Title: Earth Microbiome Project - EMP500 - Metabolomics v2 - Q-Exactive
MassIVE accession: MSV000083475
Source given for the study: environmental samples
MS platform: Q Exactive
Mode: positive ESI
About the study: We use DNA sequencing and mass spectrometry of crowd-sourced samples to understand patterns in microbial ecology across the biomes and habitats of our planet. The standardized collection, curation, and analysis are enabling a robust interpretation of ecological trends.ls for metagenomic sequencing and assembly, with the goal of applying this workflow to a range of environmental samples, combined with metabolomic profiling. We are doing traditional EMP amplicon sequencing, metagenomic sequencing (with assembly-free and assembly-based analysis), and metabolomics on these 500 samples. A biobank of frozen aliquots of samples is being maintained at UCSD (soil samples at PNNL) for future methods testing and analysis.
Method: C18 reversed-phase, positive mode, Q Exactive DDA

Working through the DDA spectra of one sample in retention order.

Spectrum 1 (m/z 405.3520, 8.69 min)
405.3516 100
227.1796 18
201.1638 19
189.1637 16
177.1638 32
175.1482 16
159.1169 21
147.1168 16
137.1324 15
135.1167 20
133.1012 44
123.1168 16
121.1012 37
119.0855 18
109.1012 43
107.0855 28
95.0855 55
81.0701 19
Composition C30H45+; not identified further.
Assigned peaks: 81.0701 C6H9+ | 95.0855 C7H11+ | 107.0855 C8H11+ | 109.1012 C8H13+ | 119.0855 C9H11+ | 123.1168 C9H15+ | 137.1324 C10H17+ | 147.1168 C11H15+ | 159.1169 C12H15+ | 175.1482 C13H19+ | 177.1638 C13H21+ | 189.1637 C14H21+ | 201.1638 C15H21+ | 227.1796 C17H23+ | 405.3516 C30H45+ (precursor)

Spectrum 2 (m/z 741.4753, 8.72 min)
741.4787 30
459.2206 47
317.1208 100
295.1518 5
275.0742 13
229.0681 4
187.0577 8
No confident match or formula.

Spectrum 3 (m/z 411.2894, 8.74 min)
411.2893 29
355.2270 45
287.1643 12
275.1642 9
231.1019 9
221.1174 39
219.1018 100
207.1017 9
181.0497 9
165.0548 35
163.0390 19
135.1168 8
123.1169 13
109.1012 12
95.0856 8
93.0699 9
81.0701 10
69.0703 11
Composition C27H39O3+; not identified further.
Assigned peaks: 69.0703 C5H9+ | 81.0701 C6H9+ | 93.0699 C7H9+ | 95.0856 C7H11+ | 109.1012 C8H13+ | 123.1169 C9H15+ | 163.0390 C9H7O3+ | 165.0548 C9H9O3+ | 207.1017 C12H15O3+ | 219.1018 C13H15O3+ | 221.1174 C13H17O3+ | 231.1019 C14H15O3+ | 275.1642 C17H23O3+ | 287.1643 C18H23O3+ | 355.2270 C23H31O3+ (C4H8 lost) | 411.2893 C27H39O3+ (precursor)
